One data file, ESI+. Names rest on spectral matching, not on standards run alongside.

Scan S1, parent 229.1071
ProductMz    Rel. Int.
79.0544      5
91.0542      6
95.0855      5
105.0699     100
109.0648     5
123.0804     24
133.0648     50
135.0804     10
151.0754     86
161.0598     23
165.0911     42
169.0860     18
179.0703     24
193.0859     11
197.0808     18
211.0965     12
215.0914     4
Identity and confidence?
The ion is C11H17O5+. RT 216 s.

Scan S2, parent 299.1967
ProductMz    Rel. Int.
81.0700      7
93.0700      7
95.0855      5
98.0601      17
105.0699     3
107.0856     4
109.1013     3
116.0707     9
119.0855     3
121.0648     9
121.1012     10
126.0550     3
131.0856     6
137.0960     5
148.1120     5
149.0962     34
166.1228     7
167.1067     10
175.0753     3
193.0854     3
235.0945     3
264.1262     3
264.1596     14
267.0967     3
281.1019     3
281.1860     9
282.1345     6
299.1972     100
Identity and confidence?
Level 4: C15H26N2O4 | [M+H]+. RT 221 s.

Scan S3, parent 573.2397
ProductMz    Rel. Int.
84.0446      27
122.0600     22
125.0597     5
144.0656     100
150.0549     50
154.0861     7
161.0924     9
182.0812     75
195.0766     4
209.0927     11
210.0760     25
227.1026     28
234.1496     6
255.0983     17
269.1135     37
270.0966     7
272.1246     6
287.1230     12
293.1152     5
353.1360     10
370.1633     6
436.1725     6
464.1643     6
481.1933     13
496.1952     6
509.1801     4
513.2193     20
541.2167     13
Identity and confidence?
The ion is C24H37N4O12+. Likely class: Carboxylic acids and derivatives. RT 238 s.

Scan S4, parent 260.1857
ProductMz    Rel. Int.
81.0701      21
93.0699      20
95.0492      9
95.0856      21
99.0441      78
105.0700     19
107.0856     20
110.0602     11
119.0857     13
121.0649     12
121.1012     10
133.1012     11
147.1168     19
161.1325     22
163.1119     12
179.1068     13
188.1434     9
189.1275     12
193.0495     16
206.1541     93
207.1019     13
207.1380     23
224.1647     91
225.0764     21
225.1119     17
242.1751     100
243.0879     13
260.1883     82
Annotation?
No annotation. RT 240 s.

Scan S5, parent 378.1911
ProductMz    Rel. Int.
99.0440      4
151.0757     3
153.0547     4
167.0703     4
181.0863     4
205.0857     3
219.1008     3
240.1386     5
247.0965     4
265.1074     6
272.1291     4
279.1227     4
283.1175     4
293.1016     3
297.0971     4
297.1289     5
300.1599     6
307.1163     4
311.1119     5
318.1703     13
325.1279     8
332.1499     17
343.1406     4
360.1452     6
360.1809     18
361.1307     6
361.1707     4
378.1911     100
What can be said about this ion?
Assigned ions: 360.1809 C20H26NO5+, 332.1499 C18H22NO5+. Tentative composition C20H28NO6+. RT 247 s.

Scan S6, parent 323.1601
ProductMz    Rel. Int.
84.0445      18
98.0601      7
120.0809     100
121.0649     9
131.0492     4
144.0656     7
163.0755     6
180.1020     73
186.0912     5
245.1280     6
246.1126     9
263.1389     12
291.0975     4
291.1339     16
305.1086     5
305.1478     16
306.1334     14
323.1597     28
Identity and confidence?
Ion C16H23N2O5+, likely [M+H]+ of C16H22N2O5; structure open. Likely class: Carboxylic acids and derivatives. RT 261 s.
Possible structures for C16H22N2O5 [M+H]+ (probability): COC(=O)C(N)CCC(=O)NC(Cc1ccccc1)C(=O)OC (in silico) (19%) | something else (81%)

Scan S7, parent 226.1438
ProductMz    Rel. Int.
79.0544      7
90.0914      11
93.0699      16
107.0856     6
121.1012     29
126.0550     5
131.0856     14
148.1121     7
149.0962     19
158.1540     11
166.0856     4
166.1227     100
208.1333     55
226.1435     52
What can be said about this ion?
Fragment formulas: 208.1333 C12H18NO2+, 166.1227 C10H16NO+, 149.0962 C10H13O+, 131.0856 C10H11+, 121.1012 C9H13+, 93.0699 C7H9+. The ion is C12H20NO3+. RT 265 s.

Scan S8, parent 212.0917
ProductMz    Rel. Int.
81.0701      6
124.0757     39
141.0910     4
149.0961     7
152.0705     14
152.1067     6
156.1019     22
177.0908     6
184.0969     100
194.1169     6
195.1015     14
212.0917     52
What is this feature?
The ion is C10H14NO4+. RT 282 s.

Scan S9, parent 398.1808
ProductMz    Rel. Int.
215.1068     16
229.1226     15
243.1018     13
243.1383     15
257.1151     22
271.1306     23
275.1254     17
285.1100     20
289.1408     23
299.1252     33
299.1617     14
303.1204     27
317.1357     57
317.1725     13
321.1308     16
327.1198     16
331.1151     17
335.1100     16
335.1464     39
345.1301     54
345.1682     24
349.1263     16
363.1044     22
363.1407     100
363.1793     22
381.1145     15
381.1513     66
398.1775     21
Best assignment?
Not annotated. RT 290 s.

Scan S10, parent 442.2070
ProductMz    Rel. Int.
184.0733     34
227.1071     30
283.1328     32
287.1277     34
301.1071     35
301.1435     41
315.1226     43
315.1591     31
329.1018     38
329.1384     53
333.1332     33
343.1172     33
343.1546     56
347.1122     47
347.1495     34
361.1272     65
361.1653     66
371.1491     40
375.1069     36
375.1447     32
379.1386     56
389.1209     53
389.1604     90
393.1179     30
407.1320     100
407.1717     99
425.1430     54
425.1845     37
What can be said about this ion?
No confident match or formula. RT 301 s.

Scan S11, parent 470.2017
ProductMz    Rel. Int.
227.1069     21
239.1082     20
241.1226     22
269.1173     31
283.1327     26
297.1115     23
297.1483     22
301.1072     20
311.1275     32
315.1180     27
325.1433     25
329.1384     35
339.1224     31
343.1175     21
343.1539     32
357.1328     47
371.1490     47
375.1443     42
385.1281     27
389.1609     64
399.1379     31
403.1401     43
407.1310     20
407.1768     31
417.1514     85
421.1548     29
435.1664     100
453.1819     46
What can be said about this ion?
Not annotated. RT 306 s.

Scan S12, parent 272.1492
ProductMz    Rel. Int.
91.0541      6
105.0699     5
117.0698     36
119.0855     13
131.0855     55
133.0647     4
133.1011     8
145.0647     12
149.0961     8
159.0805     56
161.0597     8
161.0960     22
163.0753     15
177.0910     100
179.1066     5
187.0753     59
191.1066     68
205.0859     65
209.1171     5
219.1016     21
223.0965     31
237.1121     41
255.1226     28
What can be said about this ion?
Ion C13H22NO5+, likely [M+NH4]+ of C13H18O5; structure open. RT 306 s.

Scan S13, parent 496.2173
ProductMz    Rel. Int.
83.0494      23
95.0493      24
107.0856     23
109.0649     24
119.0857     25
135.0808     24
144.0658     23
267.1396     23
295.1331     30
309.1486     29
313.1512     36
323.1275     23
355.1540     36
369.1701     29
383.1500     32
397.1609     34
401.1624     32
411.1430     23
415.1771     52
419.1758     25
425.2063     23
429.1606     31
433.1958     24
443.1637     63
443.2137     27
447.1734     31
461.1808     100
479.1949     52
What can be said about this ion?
Fragment formulas: 461.1808 C24H29O9+, 383.1500 C22H23O6+, 355.1540 C21H23O5+. The ion is C24H34NO10+. RT 341 s.

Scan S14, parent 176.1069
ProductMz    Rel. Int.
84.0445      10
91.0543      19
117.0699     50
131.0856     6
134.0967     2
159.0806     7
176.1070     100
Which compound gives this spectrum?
Ion C11H14NO+, likely [M+H]+ of C11H13NO; structure open. RT 369 s.
Possible structures (probability): O=C1CCC(Cc2ccccc2)N1 as [M+H]+ (20%) | 4-amino-5-phenylpentanoic acid, NC(CCC(=O)O)Cc1ccccc1 as [M+H-H2O]+ (3%) | something else (77%)

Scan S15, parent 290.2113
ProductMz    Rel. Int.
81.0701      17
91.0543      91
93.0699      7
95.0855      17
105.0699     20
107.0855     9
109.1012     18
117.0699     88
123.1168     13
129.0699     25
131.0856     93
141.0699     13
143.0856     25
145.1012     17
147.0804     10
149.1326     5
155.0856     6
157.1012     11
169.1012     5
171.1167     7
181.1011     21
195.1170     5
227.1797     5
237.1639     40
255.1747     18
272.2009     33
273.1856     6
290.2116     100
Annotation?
The ion is C18H28NO2+. RT 390 s.

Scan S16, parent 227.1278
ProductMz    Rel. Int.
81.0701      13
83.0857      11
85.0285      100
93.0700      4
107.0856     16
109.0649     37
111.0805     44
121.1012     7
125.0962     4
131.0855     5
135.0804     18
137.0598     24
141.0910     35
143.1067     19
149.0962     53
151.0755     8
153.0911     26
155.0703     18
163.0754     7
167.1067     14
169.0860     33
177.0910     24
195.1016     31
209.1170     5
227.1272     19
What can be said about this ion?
Ion C12H19O4+, likely [M+H]+ of C12H18O4; structure open. RT 404 s.

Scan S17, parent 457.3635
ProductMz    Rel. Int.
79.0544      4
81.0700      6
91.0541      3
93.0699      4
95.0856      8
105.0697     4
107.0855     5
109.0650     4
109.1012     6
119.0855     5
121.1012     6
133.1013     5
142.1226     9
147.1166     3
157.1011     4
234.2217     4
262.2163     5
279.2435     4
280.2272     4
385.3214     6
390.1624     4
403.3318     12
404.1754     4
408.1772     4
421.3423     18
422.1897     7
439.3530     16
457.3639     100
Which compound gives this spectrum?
Ion C25H49N2O5+, likely [M+H]+ of C25H48N2O5; structure open. RT 420 s.

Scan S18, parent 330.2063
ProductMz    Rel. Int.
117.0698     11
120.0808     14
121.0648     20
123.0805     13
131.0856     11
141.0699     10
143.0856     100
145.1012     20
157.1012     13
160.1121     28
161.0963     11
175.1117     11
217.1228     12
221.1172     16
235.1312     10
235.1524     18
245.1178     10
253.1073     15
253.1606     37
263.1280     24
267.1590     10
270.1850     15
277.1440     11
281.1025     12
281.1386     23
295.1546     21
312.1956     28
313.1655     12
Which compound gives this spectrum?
The ion is C20H28NO3+. RT 423 s.

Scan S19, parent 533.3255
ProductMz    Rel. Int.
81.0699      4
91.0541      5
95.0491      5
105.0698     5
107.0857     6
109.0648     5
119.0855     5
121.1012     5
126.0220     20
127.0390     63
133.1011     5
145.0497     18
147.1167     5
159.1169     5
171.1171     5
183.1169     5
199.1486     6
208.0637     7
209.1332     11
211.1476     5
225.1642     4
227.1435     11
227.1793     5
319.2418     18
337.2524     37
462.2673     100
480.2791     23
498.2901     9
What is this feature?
Level 3: C26H45NO7S | [M+NH4]+ | Taurocholic acid or isomer | C(=O)(CCC(C)C1CCC2C3C(O)CC4CC(O)CCC4(C)C3CC(O)C12C)NCCS(=O)(=O)O. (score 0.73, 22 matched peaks). RT 425 s.

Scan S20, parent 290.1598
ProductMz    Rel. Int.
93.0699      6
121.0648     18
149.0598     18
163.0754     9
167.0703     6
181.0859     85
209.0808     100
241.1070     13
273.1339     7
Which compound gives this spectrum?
Peaks explained: 209.0808 C11H13O4+, 181.0859 C10H13O3+. Ion C13H24NO6+, likely [M+NH4]+ of C13H20O6; structure open. RT 442 s.
Possible structures for C13H20O6 [M+NH4]+ (probability): trimethyl hept-4-ene-1,1,7-tricarboxylate, COC(=O)CCC=CCCC(C(=O)OC)C(=O)OC (11%) | C=C(C(=O)OC)C(CCCCC(=O)OC)C(=O)OC (in silico) (3%) | something else (86%)

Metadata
Source given for the study: Ocean Environmental Samples
Mass spectrometer: Q Exactive
Study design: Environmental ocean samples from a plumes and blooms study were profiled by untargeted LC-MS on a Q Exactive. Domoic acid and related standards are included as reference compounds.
Method: Q Exactive LC-MS
Data set: 220420 PlumesBlooms EnvMetabOrbi
